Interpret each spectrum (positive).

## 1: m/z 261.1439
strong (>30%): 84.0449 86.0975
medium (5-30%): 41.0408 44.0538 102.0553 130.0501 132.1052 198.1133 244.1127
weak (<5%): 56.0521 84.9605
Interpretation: C11H20N2O5, seen as [M+H]+. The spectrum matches gamma-Glutamylleucine, C(=O)(O)C(N)CCC(O)=NC(CC(C)C)C(=O)O (MSI level 2). A positional isomer or stereoisomer could give the same spectrum. Compound class: Organic acids and derivatives / Carboxylic acids and derivatives. Retention time: 127 s.
Fragment ions: 198.1133 C10H16NO3+ (loss of CH5NO2); 130.0501 C5H8NO3+; 102.0553 C4H8NO2+; 86.0975 C5H12N+; 84.0449 C4H6NO+

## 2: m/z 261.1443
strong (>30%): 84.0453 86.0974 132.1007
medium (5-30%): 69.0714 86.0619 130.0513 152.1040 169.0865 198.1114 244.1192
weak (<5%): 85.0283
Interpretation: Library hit: gamma-Glutamylleucine; C11H20N2O5; [M+H]+; C(C)(C)CC(N=C(O)CCC(N)C(=O)O)C(=O)O. Regioisomers cannot be ruled out by MS2. Retention time: 129 s.
Fragment ions: 244.1192 C11H18NO5+ (loss of NH3); 198.1114 C10H16NO3+ (loss of CH5NO2); 169.0865 C9H13O3+ (loss of C2H8N2O2); 132.1007 C6H14NO2+; 130.0513 C5H8NO3+; 86.0974 C5H12N+; 84.0453 C4H6NO+

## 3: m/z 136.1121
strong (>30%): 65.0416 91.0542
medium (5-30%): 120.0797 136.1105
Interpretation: The ion is C9H14N+. Class: Benzene and substituted derivatives. Confidence 1.00. Retention time: 131 s.
Fragment ions: 120.0797 C8H10N+ (loss of CH4); 91.0542 C7H7+ (loss of C2H7N)

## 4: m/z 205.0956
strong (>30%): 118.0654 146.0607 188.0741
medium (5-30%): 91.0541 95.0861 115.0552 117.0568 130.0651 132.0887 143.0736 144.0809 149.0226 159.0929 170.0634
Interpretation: C11H12N2O2, seen as [M+H]+. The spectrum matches Tryptophan, NC(Cc1c[nH]c2ccccc12)C(=O)O (MSI level 2). Class: Organoheterocyclic compounds > Indoles and derivatives. Retention time: 131 s.
Fragment ions: 159.0929 C10H11N2+ tryptophan immonium; 146.0607 C9H8NO+ (loss of C2H5NO); 144.0809 C10H10N+ (loss of CH3NO2); 130.0651 C9H8N+ indolylmethyl (quinolinium); 118.0654 C8H8N+ from *c1c[nH]c2ccccc12; 115.0552 C9H7+ (loss of C2H6N2O2); 91.0541 C7H7+

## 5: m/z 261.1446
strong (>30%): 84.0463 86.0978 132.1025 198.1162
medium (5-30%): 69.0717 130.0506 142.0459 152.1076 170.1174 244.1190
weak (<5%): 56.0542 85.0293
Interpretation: Neutral formula C11H20N2O5 ([M+H]+); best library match gamma-Glutamylleucine, SMILES CC(C)CC(N=C(O)CCC(N)C(=O)O)C(=O)O. No standard was run, so an isomer is possible. Retention time: 131 s.
Fragment ions: 244.1190 C11H18NO5+ (loss of NH3); 170.1174 C9H16NO2+ (loss of C2H5NO3); 152.1076 C9H14NO+; 132.1025 C6H14NO2+; 130.0506 C5H8NO3+; 86.0978 C5H12N+

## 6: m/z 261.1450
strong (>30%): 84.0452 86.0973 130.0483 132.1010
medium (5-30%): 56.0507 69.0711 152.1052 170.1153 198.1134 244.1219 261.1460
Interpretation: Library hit: gamma-Glutamylleucine; C11H20N2O5; [M+H]+; CC(C)CC(N=C(O)CCC(N)C(=O)O)C(=O)O. Isomers are not excluded. Retention time: 134 s.
Fragment ions: 261.1460 C11H21N2O5+ precursor; 198.1134 C10H16NO3+ (loss of CH5NO2); 132.1010 C6H14NO2+; 86.0973 C5H12N+; 84.0452 C4H6NO+; 56.0507 C3H6N+

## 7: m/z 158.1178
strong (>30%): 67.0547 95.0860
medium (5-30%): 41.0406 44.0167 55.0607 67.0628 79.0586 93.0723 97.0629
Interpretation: The ion is C8H16NO2+. Another ion of the same compound would help confirm this. Confidence 0.95. Retention time: 141 s.
Fragment ions: 95.0860 C7H11+ (loss of CH5NO2); 67.0547 C5H7+ (loss of C3H9NO2)

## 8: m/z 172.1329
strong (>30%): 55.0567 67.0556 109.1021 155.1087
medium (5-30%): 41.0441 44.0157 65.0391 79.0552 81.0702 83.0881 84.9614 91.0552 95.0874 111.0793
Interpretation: The ion is C9H18NO2+. Confidence 1.00. Retention time: 161 s.
Fragment ions: 111.0793 C7H11O+ (loss of C2H7NO); 109.1021 C8H13+ (loss of CH5NO2); 91.0552 C7H7+ (loss of C2H11NO2); 81.0702 C6H9+ (loss of C3H9NO2); 79.0552 C6H7+ (loss of C3H11NO2); 67.0556 C5H7+; 65.0391 C5H5+

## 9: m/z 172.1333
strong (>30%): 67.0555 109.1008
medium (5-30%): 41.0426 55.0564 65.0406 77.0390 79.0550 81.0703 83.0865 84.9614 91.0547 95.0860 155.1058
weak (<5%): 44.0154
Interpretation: The ion is C9H18NO2+. Confidence 1.00. Retention time: 164 s.
Fragment ions: 155.1058 C9H15O2+ (loss of NH3); 109.1008 C8H13+ (loss of CH5NO2); 95.0860 C7H11+ (loss of C2H7NO2); 91.0547 C7H7+ (loss of C2H11NO2); 83.0865 C6H11+ (loss of C3H7NO2); 81.0703 C6H9+ (loss of C3H9NO2); 79.0550 C6H7+ (loss of C3H11NO2); 77.0390 C6H5+ (loss of C3H13NO2); 67.0555 C5H7+

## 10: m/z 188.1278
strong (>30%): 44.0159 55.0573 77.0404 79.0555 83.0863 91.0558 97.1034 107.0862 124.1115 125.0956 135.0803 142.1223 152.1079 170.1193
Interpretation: Likely formula C9H17NO3 ([M+H]+, ion C9H18NO3+). Class: Fatty Acyls. Confidence 0.95. Retention time: 165 s.
Candidates for C9H17NO3 [M+H]+, with the chance of each: 9-amino-9-oxononanoic acid, NC(=O)CCCCCCCC(=O)O (41%); something else (59%)
Fragment ions: 170.1193 C9H16NO2+ (loss of H2O); 152.1079 C9H14NO+ (loss of 2 H2O); 142.1223 C8H16NO+ (loss of CH2O2); 135.0803 C9H11O+ (loss of 2 H2O + NH3); 125.0956 C8H13O+ (loss of CH5NO2); 124.1115 C8H14N+ (loss of CH2O2 + H2O); 107.0862 C8H11+ (loss of CH7NO3); 91.0558 C7H7+ (loss of C2H11NO3); 83.0863 C6H11+; 79.0555 C6H7+

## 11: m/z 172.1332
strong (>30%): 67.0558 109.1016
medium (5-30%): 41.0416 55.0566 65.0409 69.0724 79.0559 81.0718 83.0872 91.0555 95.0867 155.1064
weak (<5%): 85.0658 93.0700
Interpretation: The ion is C9H18NO2+. Confidence 1.00. Retention time: 170 s.
Fragment ions: 155.1064 C9H15O2+ (loss of NH3); 109.1016 C8H13+ (loss of CH5NO2); 95.0867 C7H11+ (loss of C2H7NO2); 93.0700 C7H9+ (loss of C2H9NO2); 91.0555 C7H7+ (loss of C2H11NO2); 85.0658 C5H9O+ (loss of C4H9NO); 79.0559 C6H7+ (loss of C3H11NO2); 67.0558 C5H7+

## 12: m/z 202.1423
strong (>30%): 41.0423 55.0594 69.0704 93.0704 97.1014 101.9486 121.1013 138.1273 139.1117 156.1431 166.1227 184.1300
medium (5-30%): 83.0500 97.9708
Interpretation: Likely formula C10H19NO3 ([M+H]+, ion C10H20NO3+). Confidence 0.98. Retention time: 195 s.
Candidates for C10H19NO3 [M+H]+, with the chance of each: 10-amino-10-oxodecanoic acid, NC(=O)CCCCCCCCC(=O)O (43%); something else (57%)
Fragment ions: 166.1227 C10H16NO+ (loss of 2 H2O); 139.1117 C9H15O+ (loss of CH5NO2); 138.1273 C9H16N+ (loss of CH2O2 + H2O); 121.1013 C9H13+ (loss of CH7NO3); 97.1014 C7H13+; 93.0704 C7H9+; 83.0500 C5H7O+; 69.0704 C5H9+

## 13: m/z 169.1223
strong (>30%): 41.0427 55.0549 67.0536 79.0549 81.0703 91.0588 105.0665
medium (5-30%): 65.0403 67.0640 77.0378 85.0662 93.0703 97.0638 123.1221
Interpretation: The ion is C10H17O2+. Confidence 1.00. Retention time: 205 s.
Fragment ions: 97.0638 C6H9O+ (loss of C4H8O); 93.0703 C7H9+ (loss of C3H8O2); 85.0662 C5H9O+ (loss of C5H8O); 81.0703 C6H9+ (loss of C4H8O2); 79.0549 C6H7+ (loss of C4H10O2); 77.0378 C6H5+ (loss of C4H12O2); 67.0536 C5H7+; 55.0549 C4H7+

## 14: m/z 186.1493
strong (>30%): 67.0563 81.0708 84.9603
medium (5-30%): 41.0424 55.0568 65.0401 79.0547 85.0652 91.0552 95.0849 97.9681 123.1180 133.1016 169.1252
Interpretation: The ion is C10H20NO2+. Confidence 1.00. Retention time: 207 s.
Fragment ions: 133.1016 C10H13+ (loss of 2 H2O + NH3); 123.1180 C9H15+ (loss of CH5NO2); 95.0849 C7H11+ (loss of C3H9NO2); 91.0552 C7H7+ (loss of C3H13NO2); 85.0652 C5H9O+; 81.0708 C6H9+; 79.0547 C6H7+; 65.0401 C5H5+

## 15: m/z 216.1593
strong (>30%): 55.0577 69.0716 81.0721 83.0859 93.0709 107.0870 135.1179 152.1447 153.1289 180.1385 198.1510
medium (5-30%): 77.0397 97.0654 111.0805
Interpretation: Likely formula C11H21NO3 ([M+H]+, ion C11H22NO3+). Confidence 0.98. Retention time: 231 s.
Candidates for C11H21NO3 [M+H]+, with the chance of each: 11-amino-11-oxoundecanoic acid, NC(=O)CCCCCCCCCC(=O)O (in silico) (18%); something else (82%)
Fragment ions: 198.1510 C11H20NO2+ (loss of H2O); 180.1385 C11H18NO+ (loss of 2 H2O); 153.1289 C10H17O+ (loss of CH5NO2); 152.1447 C10H18N+ (loss of CH2O2 + H2O); 135.1179 C10H15+ (loss of CH7NO3); 111.0805 C7H11O+; 107.0870 C8H11+; 97.0654 C6H9O+; 93.0709 C7H9+; 83.0859 C6H11+; 77.0397 C6H5+

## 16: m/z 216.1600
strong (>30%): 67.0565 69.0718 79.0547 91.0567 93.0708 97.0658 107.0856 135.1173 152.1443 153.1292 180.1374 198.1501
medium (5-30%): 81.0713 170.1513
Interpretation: Likely formula C11H21NO3 ([M+H]+, ion C11H22NO3+). Confidence 0.94. Retention time: 234 s.
Candidates for C11H21NO3 [M+H]+, with the chance of each: 11-amino-11-oxoundecanoic acid, NC(=O)CCCCCCCCCC(=O)O (in silico) (19%); 11-amino-2-oxoundecanoic acid, NCCCCCCCCCC(=O)C(=O)O (3%); something else (78%)
Fragment ions: 198.1501 C11H20NO2+ (loss of H2O); 180.1374 C11H18NO+ (loss of 2 H2O); 152.1443 C10H18N+ (loss of CH2O2 + H2O); 135.1173 C10H15+ (loss of CH7NO3); 107.0856 C8H11+; 97.0658 C6H9O+; 93.0708 C7H9+; 81.0713 C6H9+; 79.0547 C6H7+

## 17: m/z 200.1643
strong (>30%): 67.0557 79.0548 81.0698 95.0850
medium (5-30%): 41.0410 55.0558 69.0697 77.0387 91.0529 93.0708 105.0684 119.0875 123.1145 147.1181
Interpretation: The ion is C11H22NO2+. Confidence 0.98. Retention time: 246 s.
Fragment ions: 147.1181 C11H15+ (loss of 2 H2O + NH3); 95.0850 C7H11+; 93.0708 C7H9+; 81.0698 C6H9+; 79.0548 C6H7+; 77.0387 C6H5+; 69.0697 C5H9+; 67.0557 C5H7+; 55.0558 C4H7+

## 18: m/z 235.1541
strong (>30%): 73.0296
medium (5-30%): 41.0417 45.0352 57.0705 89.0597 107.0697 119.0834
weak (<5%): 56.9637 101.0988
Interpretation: Likely formula C11H22O5 ([M+H]+, ion C11H23O5+). Class: Carboxylic acids and derivatives. Confidence 0.99. Retention time: 249 s.
Candidates for C11H22O5 [M+H]+, with the chance of each: 2-[2-(2-butoxyethoxy)ethoxy]ethyl formate, CCCCOCCOCCOCCOC=O (20%); something else (80%)
Fragment ions: 107.0697 C4H11O3+; 89.0597 C4H9O2+; 73.0296 C3H5O2+; 57.0705 C4H9+

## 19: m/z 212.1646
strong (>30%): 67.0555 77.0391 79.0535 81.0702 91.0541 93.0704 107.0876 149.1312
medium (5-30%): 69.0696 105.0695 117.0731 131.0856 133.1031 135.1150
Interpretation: The ion is C12H22NO2+. Confidence 1.00. Retention time: 256 s.
Fragment ions: 131.0856 C10H11+ (loss of C2H11NO2); 105.0695 C8H9+; 93.0704 C7H9+; 91.0541 C7H7+; 81.0702 C6H9+; 79.0535 C6H7+; 77.0391 C6H5+; 69.0696 C5H9+; 67.0555 C5H7+

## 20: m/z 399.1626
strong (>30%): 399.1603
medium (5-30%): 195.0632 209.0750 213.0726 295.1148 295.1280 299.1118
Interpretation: Likely formula C17H28O9 ([M+Na]+, ion C17H28NaO9+). Confidence 0.99. Retention time: 256 s.
Candidates for C17H28O9 [M+Na]+, with the chance of each: COC(=O)CC(C)OC(=O)CC(C)OC(=O)CC(C)OC(=O)CC(C)O (in silico) (20%); something else (80%)
Fragment ions: 399.1603 C17H28NaO9+ precursor; 295.1148 C13H20NaO6+; 213.0726 C8H14NaO5+; 195.0632 C8H12NaO4+

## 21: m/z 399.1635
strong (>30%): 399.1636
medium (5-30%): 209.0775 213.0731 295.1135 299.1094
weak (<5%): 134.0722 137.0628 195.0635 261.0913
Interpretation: Likely formula C17H28O9 ([M+Na]+, ion C17H28NaO9+). Class: Carboxylic acids and derivatives. Confidence 0.99. Retention time: 257 s.
Candidates for C17H28O9 [M+Na]+, with the chance of each: COC(=O)CC(C)OC(=O)CC(C)OC(=O)CC(C)OC(=O)CC(C)O (in silico) (20%); something else (80%)
Fragment ions: 399.1636 C17H28NaO9+ precursor; 299.1094 C12H20NaO7+; 295.1135 C13H20NaO6+; 213.0731 C8H14NaO5+; 209.0775 C9H14NaO4+; 195.0635 C8H12NaO4+

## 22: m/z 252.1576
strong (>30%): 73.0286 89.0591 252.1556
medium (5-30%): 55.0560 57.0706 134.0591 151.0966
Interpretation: Likely formula C12H23NO3 ([M+Na]+, ion C12H23NNaO3+). Class: Fatty Acyls. Another ion of the same compound would help confirm this. Confidence 0.92. Retention time: 265 s.
Fragment ions: 252.1556 C12H23NNaO3+ precursor; 73.0286 C3H5O2+; 57.0706 C4H9+

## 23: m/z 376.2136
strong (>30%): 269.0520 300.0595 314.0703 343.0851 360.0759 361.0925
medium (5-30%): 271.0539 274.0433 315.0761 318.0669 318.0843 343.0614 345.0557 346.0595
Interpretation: Unassigned. Retention time: 285 s.

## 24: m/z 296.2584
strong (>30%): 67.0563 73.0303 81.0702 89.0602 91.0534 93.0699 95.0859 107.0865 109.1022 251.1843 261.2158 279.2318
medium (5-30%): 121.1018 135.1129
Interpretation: The ion is C18H34NO2+. Confidence 0.97. Retention time: 297 s.
Fragment ions: 279.2318 C18H31O2+ (loss of NH3); 121.1018 C9H13+; 109.1022 C8H13+; 107.0865 C8H11+; 95.0859 C7H11+; 93.0699 C7H9+; 91.0534 C7H7+; 81.0702 C6H9+

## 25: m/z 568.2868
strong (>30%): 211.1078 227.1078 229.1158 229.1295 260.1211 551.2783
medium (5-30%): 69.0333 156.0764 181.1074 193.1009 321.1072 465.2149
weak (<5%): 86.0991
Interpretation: Not annotated. Retention time: 300 s.

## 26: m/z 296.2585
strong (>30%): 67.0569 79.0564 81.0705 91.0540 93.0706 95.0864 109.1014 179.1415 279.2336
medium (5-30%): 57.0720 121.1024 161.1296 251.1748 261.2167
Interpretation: The ion is C18H34NO2+. Confidence 0.99. Retention time: 301 s.
Fragment ions: 279.2336 C18H31O2+ (loss of NH3); 121.1024 C9H13+; 109.1014 C8H13+; 95.0864 C7H11+; 93.0706 C7H9+; 91.0540 C7H7+; 81.0705 C6H9+

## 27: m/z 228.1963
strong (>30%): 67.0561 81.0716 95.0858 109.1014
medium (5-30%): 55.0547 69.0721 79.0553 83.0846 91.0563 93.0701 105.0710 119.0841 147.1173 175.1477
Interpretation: The ion is C13H26NO2+. Confidence 1.00. Retention time: 305 s.
Fragment ions: 175.1477 C13H19+ (loss of 2 H2O + NH3); 147.1173 C11H15+ (loss of C2H11NO2); 109.1014 C8H13+; 105.0710 C8H9+; 95.0858 C7H11+; 93.0701 C7H9+; 83.0846 C6H11+; 79.0553 C6H7+; 55.0547 C4H7+

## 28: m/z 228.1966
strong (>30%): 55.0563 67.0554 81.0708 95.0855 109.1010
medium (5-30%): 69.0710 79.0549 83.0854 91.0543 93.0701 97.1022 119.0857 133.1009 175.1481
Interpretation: The ion is C13H26NO2+. Confidence 1.00. Retention time: 306 s.
Fragment ions: 175.1481 C13H19+ (loss of 2 H2O + NH3); 133.1009 C10H13+ (loss of C3H13NO2); 119.0857 C9H11+; 109.1010 C8H13+; 97.1022 C7H13+; 95.0855 C7H11+; 93.0701 C7H9+; 91.0543 C7H7+; 83.0854 C6H11+; 81.0708 C6H9+; 79.0549 C6H7+; 69.0710 C5H9+; 67.0554 C5H7+

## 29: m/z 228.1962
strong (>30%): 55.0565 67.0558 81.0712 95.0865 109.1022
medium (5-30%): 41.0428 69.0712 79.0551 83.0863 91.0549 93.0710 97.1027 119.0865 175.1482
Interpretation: The ion is C13H26NO2+. Confidence 1.00. Retention time: 308 s.
Fragment ions: 175.1482 C13H19+ (loss of 2 H2O + NH3); 119.0865 C9H11+; 109.1022 C8H13+; 97.1027 C7H13+; 95.0865 C7H11+; 93.0710 C7H9+; 91.0549 C7H7+; 83.0863 C6H11+; 81.0712 C6H9+; 79.0551 C6H7+; 69.0712 C5H9+; 67.0558 C5H7+

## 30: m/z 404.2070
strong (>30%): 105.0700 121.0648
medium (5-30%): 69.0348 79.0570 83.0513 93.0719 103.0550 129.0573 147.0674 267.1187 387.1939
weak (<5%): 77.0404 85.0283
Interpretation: The ion is C22H30NO6+. Confidence 1.00. Retention time: 311 s.
Fragment ions: 121.0648 C8H9O+; 105.0700 C8H9+; 103.0550 C8H7+; 85.0283 C4H5O2+; 69.0348 C4H5O+

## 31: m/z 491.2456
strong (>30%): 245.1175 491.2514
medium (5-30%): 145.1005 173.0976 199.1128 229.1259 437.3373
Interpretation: Likely formula C30H34O6 ([M+H]+, ion C30H35O6+). Class: Prenol lipids. Confidence 0.96. Retention time: 313 s.
Fragment ions: 245.1175 C15H17O3+; 199.1128 C14H15O+; 173.0976 C12H13O+; 145.1005 C11H13+

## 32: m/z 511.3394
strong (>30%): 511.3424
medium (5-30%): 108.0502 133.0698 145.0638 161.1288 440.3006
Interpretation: No annotation. Retention time: 320 s.

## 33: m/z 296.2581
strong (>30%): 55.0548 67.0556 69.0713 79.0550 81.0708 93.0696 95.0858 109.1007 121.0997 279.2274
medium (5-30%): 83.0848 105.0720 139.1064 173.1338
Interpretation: The ion is C18H34NO2+. Confidence 0.99. Retention time: 322 s.
Fragment ions: 109.1007 C8H13+; 95.0858 C7H11+; 93.0696 C7H9+; 83.0848 C6H11+; 81.0708 C6H9+; 79.0550 C6H7+; 69.0713 C5H9+; 67.0556 C5H7+; 55.0548 C4H7+

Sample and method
Source given for the study: unidentified soil organisms
Mass spectrometer: TripleTOF 5600
Study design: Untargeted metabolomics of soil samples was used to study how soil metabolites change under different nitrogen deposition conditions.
Method: positive mode, TripleTOF 5600
Material: soil
Study: Nitrogen deposition soil samples
Accession: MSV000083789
